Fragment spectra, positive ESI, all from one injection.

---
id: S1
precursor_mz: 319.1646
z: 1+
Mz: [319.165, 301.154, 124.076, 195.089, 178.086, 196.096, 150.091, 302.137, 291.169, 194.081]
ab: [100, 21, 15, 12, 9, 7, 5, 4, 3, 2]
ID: Fragments: 301.154 C17H21N2O3+, 178.086 C10H12NO2+, 124.076 C7H10NO+. The ion is C17H23N2O4+. Estimated probability 0.98. RT 10.2 min.

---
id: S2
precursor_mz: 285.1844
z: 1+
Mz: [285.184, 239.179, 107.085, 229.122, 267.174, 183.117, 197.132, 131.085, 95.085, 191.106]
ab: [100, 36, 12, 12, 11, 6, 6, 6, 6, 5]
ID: The ion is C19H25O2+. Estimated probability 1.00. RT 11.1 min.

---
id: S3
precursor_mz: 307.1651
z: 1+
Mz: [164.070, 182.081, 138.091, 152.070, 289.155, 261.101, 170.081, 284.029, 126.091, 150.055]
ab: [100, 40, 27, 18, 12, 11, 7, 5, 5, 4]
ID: The ion is C16H23N2O4+. Estimated probability 0.99. RT 10.1 min.

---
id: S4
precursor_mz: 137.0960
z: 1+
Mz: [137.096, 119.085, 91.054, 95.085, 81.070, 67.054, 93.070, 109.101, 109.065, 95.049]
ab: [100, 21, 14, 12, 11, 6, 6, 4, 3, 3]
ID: Fragment formulas: 119.085 C9H11+, 95.085 C7H11+, 91.054 C7H7+. The ion is C9H13O+. Estimated probability 1.00. RT 9.9 min.

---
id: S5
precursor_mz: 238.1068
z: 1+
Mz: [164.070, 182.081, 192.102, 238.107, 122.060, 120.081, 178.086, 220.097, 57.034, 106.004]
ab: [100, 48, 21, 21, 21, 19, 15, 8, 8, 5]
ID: Assigned ions: 192.102 C11H14NO2+, 182.081 C9H12NO3+, 178.086 C10H12NO2+, 164.070 C9H10NO2+, 122.060 C7H8NO+, 120.081 C8H10N+. C12H16NO4+; most likely C12H15NO4 as [M+H]+. No structure assigned. Estimated probability 0.92. RT 10.4 min.
Chance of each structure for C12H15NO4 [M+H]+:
- CCC(=O)Nc1cc(CCC(=O)O)ccc1O (in silico): 0.11
- other: 0.89

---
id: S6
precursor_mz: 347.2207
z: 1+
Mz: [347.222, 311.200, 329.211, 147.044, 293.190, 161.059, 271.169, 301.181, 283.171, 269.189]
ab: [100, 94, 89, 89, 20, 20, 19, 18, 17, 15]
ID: The ion is C21H31O4+. Class: Steroids and steroid derivatives. Estimated probability 1.00. RT 10.7 min.

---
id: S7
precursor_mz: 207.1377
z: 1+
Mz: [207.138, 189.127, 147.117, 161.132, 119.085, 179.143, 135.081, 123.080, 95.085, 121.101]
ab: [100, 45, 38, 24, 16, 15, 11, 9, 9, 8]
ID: Fragment formulas: 189.127 C13H17O+, 147.117 C11H15+. The ion is C13H19O2+. Estimated probability 1.00. RT 10.9 min.

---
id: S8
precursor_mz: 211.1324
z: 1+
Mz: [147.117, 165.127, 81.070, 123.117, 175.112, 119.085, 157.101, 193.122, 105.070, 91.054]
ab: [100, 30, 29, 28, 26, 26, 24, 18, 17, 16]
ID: The ion is C12H19O3+. Estimated probability 1.00. RT 11.0 min.

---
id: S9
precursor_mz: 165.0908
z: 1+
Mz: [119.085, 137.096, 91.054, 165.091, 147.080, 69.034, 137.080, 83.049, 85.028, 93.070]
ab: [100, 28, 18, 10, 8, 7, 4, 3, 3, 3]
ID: Main product ions: 137.096 C9H13O+, 119.085 C9H11+. The ion is C10H13O2+. Estimated probability 1.00. RT 9.9 min.

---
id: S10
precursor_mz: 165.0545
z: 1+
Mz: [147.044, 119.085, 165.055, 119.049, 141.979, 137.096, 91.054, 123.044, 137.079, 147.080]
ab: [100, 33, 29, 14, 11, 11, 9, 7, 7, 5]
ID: Peaks explained: 147.044 C9H7O2+, 123.044 C7H7O2+, 119.049 C8H7O+, 91.054 C7H7+. The ion is C9H9O3+. Class: Cinnamic acids and derivatives. Estimated probability 1.00. RT 10.0 min.

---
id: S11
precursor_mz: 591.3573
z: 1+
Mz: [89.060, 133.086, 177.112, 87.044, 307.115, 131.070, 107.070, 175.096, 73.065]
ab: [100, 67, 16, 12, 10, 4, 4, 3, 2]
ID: Neutral formula C26H54O14 ([M+H]+); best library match HO-PEG13-OH, SMILES OCCOCCOCCOCCOCCOCCOCCOCCOCCOCCOCCOCCOCCO. Isomers are not excluded. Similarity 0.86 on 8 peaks. RT 9.9 min.

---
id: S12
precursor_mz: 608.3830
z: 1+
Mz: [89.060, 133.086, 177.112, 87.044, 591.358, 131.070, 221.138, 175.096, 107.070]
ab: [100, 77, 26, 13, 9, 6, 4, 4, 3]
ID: Peaks explained: 177.112 C8H17O4+, 133.086 C6H13O3+, 89.060 C4H9O2+, 87.044 C4H7O2+. Level 3: C26H54O14 | [M+NH4]+ | HO-PEG13-OH or isomer | C(COCCO)OCCOCCOCCOCCOCCOCCOCCOCCOCCOCCOCCO. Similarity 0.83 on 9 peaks. RT 9.9 min.

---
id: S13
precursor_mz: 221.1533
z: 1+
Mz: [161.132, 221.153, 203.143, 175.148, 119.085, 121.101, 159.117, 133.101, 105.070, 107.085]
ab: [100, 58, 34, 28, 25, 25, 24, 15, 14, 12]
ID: The ion is C14H21O2+. Estimated probability 1.00. RT 10.3 min.

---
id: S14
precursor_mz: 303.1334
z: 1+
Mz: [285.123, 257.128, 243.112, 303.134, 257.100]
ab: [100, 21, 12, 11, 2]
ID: C16H19N2O4+; most likely C16H18N2O4 as [M+H]+. No structure assigned. Estimated probability 0.90. RT 10.6 min.

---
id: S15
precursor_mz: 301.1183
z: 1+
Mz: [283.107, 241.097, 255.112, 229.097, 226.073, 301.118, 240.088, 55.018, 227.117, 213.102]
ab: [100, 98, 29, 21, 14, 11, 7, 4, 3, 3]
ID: Fragments: 283.107 C16H15N2O3+, 241.097 C14H13N2O2+. The ion is C16H17N2O4+. Estimated probability 1.00. RT 10.3 min.

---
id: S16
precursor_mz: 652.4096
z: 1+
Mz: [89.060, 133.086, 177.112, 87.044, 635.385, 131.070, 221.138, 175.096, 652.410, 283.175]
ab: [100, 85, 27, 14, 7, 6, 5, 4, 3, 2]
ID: C28H58O15, [M+NH4]+: HO-PEG14-OH or an isomer (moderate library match). OCCOCCOCCOCCOCCOCCOCCOCCOCCOCCOCCOCCOCCOCCO. RT 10.1 min.

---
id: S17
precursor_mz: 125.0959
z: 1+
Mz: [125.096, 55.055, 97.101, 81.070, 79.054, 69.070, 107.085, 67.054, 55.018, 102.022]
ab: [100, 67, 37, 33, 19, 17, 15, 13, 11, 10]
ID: Main product ions: 97.101 C7H13+, 81.070 C6H9+, 55.055 C4H7+. The ion is C8H13O+. Estimated probability 1.00. RT 11.0 min.

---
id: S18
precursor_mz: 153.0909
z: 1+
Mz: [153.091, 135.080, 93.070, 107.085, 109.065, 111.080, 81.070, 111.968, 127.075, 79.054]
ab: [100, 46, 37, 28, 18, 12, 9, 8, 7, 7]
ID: The ion is C9H13O2+. Estimated probability 1.00. RT 10.9 min.

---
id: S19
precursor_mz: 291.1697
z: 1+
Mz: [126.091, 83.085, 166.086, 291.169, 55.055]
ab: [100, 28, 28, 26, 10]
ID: Best ion formula, uncertain: C16H23N2O3+. Estimated probability 0.68. RT 10.6 min.

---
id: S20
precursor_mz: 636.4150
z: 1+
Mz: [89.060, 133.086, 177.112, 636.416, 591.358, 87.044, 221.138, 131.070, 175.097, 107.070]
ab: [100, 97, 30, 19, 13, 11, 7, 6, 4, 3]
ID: C28H62NO14+; most likely C28H58O14 as [M+NH4]+. No structure assigned. Estimated probability 0.94. RT 9.9 min.
Chance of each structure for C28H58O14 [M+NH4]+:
- CCOCCOCCOCCOCCOCCOCCOCCOCCOCCOCCOCCOCCOCCO: 0.19
- OCCOCCOCCOCCOCCOCCOCCCCOCCOCCOCCOCCOCCOCCO (in silico): 0.13
- other: 0.68

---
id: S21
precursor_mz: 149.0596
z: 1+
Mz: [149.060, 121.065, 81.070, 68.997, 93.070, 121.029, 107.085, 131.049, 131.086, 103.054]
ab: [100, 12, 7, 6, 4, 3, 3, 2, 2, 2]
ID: The ion is C9H9O2+. Possibly formed in the source. Estimated probability 1.00. RT 10.2 min.

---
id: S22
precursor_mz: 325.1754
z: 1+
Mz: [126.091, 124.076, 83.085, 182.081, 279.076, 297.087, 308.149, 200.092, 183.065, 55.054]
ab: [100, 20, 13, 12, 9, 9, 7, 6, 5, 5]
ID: Best ion formula, uncertain: C16H25N2O5+. Estimated probability 0.58. RT 10.2 min.

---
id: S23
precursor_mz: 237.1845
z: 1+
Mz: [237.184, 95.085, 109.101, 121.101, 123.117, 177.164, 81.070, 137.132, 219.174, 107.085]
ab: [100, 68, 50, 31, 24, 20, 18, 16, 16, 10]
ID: C15H25O2+; most likely C15H24O2 as [M+H]+. No structure assigned. Estimated probability 0.87. RT 10.8 min.

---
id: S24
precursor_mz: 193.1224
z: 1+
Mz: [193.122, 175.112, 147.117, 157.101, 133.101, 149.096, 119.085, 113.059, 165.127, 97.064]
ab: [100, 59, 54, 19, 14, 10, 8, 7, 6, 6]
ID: The ion is C12H17O2+. Estimated probability 1.00. RT 10.5 min.

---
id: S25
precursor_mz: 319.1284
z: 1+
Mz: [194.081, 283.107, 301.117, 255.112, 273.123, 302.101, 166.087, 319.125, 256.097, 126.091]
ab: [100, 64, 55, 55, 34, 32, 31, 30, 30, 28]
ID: C16H19N2O5+; most likely C16H18N2O5 as [M+H]+. No structure assigned. Estimated probability 0.74. RT 10.6 min.

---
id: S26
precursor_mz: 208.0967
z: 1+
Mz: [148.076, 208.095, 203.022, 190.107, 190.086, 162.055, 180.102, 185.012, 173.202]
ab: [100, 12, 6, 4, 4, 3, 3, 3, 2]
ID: The ion is C11H14NO3+. Estimated probability 0.98. RT 10.1 min.
Chance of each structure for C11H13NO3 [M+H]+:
- COC(=O)C1NCCc2cc(O)ccc21: 0.12
- COC(=O)C1NCCc2cccc(O)c21: 0.04
- other: 0.84

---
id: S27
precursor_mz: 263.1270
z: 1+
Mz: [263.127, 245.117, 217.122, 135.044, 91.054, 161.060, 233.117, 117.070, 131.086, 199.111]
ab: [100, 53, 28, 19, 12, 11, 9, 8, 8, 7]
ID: Fragment formulas: 245.117 C15H17O3+, 217.122 C14H17O2+, 135.044 C8H7O2+. The ion is C15H19O4+. Estimated probability 0.99. RT 11.0 min.

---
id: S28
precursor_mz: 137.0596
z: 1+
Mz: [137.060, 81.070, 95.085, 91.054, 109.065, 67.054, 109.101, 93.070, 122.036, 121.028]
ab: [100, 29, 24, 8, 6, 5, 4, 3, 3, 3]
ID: The ion is C8H9O2+. Estimated probability 1.00. RT 11.1 min.

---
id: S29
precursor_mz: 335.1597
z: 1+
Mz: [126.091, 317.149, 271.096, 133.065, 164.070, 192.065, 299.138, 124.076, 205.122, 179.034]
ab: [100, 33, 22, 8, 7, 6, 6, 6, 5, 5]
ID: C17H23N2O5+; most likely C17H22N2O5 as [M+H]+. No structure assigned. Estimated probability 0.75. RT 10.4 min.

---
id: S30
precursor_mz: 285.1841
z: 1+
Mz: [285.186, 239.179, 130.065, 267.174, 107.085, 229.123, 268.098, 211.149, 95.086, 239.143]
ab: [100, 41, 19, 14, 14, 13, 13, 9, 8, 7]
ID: Peaks explained: 267.174 C19H23O+, 239.179 C18H23+, 107.085 C8H11+. The ion is C19H25O2+. Estimated probability 1.00. RT 10.0 min.

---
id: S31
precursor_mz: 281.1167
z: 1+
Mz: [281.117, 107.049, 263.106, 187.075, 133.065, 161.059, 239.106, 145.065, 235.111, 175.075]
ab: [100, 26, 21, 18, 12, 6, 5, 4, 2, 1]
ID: Assigned ions: 263.106 C18H15O2+, 107.049 C7H7O+. The ion is C18H17O3+. Estimated probability 1.00. RT 10.7 min.

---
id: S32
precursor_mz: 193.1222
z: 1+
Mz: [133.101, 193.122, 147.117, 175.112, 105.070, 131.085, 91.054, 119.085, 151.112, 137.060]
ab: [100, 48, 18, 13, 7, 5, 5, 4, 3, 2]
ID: The ion is C12H17O2+. Estimated probability 1.00. RT 9.9 min.

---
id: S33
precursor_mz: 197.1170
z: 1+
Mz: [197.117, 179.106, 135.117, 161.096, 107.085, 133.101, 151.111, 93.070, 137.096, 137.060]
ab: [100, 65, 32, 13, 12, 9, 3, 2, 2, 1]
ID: Level 2: Loliolide | C11H16O3 | [M+H]+ | CC1(C)CC(O)CC2(C)OC(=O)C=C12. Class: Organoheterocyclic compounds > Benzofurans. RT 11.0 min.

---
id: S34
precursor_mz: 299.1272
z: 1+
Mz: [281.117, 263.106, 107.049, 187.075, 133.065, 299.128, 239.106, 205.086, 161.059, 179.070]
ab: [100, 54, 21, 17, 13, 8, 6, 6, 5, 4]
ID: Neutral formula C18H18O4 ([M+H]+); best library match Enterolactone, SMILES O=C1OCC(Cc2cccc(O)c2)C1Cc1cccc(O)c1. Stereochemistry is not determined. RT 10.7 min.

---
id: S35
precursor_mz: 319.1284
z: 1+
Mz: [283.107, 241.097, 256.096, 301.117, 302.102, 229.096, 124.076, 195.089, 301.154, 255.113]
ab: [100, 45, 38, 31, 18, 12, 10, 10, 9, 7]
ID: C16H19N2O5+; most likely C16H18N2O5 as [M+H]+. No structure assigned. Estimated probability 0.95. RT 10.3 min.
Chance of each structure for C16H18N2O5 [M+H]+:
- C=CC1=C(C)C(=O)NC1(O)C=C1NC(=O)C(CCC(=O)O)=C1C: 0.19
- C=CC1=C(C)C(O)(C=C2NC(=O)C(CCC(=O)O)=C2C)NC1=O: 0.11
- C=CC1=C(C)C(=O)NC1=CC1(O)NC(=O)C(CCC(=O)O)=C1C: 0.06
- other: 0.64

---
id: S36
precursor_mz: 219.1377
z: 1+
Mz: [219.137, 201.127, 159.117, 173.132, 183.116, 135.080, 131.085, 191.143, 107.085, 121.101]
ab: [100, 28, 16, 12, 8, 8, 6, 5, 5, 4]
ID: The ion is C14H19O2+. Estimated probability 1.00. RT 10.4 min.

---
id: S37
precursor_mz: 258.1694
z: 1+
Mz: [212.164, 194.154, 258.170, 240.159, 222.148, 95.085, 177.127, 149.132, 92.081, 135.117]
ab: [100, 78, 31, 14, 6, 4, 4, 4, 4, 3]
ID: Main product ions: 240.159 C13H22NO3+, 222.148 C13H20NO2+, 212.164 C12H22NO2+, 194.154 C12H20NO+. The ion is C13H24NO4+. Class: Carboxylic acids and derivatives. Estimated probability 1.00. RT 10.0 min.

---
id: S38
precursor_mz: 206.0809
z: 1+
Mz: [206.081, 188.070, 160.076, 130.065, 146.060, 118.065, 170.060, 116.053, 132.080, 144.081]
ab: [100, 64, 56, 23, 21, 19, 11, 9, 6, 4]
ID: C11H11NO3, seen as [M+H]+. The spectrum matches Indolelactic acid, O=C(O)C(O)Cc1c[nH]c2ccccc12 (MSI level 2). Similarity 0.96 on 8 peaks. RT 10.6 min.

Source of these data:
Species: Homo sapiens
This injection: extract: wet; material: stool; treatment: omnivore diet; method: LC-MS/MS positive, data-dependent MS2 setting IE0
Title: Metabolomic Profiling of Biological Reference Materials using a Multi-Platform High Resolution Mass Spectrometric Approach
Keywords: Metabolomics, Biofluid
MassIVE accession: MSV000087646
